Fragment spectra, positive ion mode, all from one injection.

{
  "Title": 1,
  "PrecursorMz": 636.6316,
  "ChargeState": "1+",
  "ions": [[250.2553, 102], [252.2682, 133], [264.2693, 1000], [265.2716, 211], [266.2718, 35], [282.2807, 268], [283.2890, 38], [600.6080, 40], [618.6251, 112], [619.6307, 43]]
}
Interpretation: Level 3: Cer 18:1;O2/23:0 | C41H81NO3 | [M+H]+. tR 769 s.

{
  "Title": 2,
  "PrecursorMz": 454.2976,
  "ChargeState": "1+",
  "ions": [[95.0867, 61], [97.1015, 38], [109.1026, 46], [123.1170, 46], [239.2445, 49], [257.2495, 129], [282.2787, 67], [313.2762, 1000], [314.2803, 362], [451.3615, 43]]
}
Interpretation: Composition C21H45NO7P+; not identified further. Likely class: Glycerophospholipids. (p = 1.00). tR 411 s.

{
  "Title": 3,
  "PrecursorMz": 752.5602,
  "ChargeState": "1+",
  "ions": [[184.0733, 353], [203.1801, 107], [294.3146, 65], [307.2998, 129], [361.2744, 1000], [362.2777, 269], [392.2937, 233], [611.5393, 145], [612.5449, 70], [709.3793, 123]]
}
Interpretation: Composition C43H79NO7P+; not identified further. Likely class: Glycerophospholipids. (p = 1.00). tR 784 s.

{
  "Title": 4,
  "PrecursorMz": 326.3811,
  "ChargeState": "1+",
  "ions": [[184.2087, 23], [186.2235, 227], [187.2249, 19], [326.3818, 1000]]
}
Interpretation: Didecyl-dimethylammonium, CCCCCCCCCC[N+](C)(C)CCCCCCCCCC or a close isomer (C22H48N, [M]+). Likely class: Organonitrogen compounds. (p = 0.96). tR 474 s.
Ranked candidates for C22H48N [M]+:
  Didecyl-dimethylammonium, CCCCCCCCCC[N+](C)(C)CCCCCCCCCC (0.96)
  not listed (0.04)

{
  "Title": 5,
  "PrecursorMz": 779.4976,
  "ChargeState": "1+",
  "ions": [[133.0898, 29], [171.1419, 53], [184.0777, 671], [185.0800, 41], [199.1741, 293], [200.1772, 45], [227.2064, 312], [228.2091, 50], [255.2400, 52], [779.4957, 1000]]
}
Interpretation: Composition C42H77KO8P+; not identified further. Another ion of the same compound would help confirm this. (p = 0.94). tR 542 s.

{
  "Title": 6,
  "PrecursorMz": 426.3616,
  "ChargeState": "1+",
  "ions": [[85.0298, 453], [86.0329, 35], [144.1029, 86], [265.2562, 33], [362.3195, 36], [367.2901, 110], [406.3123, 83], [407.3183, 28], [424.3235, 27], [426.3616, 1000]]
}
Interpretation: Composition C25H48NO4+; not identified further. Likely class: Fatty Acyls. (p = 1.00). tR 452 s.

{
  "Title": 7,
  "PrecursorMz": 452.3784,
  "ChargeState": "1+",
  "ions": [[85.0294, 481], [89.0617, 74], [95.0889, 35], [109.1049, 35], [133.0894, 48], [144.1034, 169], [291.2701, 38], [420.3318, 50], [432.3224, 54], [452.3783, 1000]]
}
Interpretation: Composition C27H50NO4+; not identified further. Likely class: Fatty Acyls. (p = 0.93). tR 464 s.

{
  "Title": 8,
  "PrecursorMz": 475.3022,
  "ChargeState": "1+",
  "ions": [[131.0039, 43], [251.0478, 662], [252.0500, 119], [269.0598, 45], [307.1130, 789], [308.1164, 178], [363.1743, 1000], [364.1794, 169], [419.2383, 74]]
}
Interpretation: Likely formula C28H43O4P ([M+H]+, ion C28H44O4P+). Likely class: Organic phosphoric acids and derivatives. (p = 0.90). tR 498 s.
Ranked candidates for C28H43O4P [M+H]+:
  bis(2,4-ditert-butylphenyl) hydrogen phosphate, CC(C)(C)c1ccc(OP(=O)(O)Oc2ccc(C(C)(C)C)cc2C(C)(C)C)c(C(C)(C)C)c1 (0.30)
  bis(2,6-ditert-butylphenyl) hydrogen phosphate, CC(C)(C)c1cccc(C(C)(C)C)c1OP(=O)(O)Oc1c(C(C)(C)C)cccc1C(C)(C)C (0.07)
  CC(C)(C)CC(C)(C)c1ccc(OP(=O)(O)Oc2ccc(C(C)(C)CC(C)(C)C)cc2)cc1 (0.04)
  bis(3,5-ditert-butylphenyl) hydrogen phosphate, CC(C)(C)c1cc(OP(=O)(O)Oc2cc(C(C)(C)C)cc(C(C)(C)C)c2)cc(C(C)(C)C)c1 (0.03)
  not listed (0.56)

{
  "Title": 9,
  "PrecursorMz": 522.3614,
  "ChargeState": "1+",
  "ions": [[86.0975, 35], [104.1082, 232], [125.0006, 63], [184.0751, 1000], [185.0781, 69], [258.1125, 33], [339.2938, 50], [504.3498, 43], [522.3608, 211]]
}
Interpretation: Composition C26H53NO7P+; not identified further. Likely class: Glycerophospholipids. (p = 1.00). tR 432 s.

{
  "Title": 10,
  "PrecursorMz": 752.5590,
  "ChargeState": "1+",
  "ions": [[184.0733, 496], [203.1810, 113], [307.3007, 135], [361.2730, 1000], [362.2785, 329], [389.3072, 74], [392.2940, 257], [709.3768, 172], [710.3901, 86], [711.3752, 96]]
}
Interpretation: Composition C43H79NO7P+; not identified further. Likely class: Glycerophospholipids. (p = 1.00). tR 782 s.

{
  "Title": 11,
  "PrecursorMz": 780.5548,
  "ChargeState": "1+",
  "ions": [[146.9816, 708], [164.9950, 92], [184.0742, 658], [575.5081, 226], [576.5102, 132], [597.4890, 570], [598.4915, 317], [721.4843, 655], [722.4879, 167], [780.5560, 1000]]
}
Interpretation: Composition C42H80NNaO8P+; not identified further. Likely class: Glycerophospholipids. (p = 0.99). tR 760 s.

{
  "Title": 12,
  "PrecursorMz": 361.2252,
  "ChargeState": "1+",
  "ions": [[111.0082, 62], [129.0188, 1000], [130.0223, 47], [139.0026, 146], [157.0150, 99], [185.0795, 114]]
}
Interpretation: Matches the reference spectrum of Tributyl citrate. Formula C18H32O7, ion [M+H]+, structure C(C(=O)OCCCC)C(O)(CC(=O)OCCCC)C(=O)OCCCC. Belongs to Organic acids and derivatives > Carboxylic acids and derivatives. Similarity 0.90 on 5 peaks. tR 450 s.

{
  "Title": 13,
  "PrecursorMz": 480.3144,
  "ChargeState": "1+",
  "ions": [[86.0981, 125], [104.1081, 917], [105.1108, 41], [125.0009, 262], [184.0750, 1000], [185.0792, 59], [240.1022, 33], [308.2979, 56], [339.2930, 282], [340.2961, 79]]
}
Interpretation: Composition C23H47NO7P+; not identified further. Likely class: Glycerophospholipids. (p = 1.00). tR 429 s.

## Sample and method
Source given for the study: food metagenome
MS platform: maXis
Preparation in this study: Standard ethanol extraction; C18 reversed-phase UHPLC; Bruker maXis Impact Q-TOF, positive polarity data-dependent MS/MS.
Run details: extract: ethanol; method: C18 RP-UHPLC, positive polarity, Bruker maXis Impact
Project: GFOP - Food - Plate5 meat
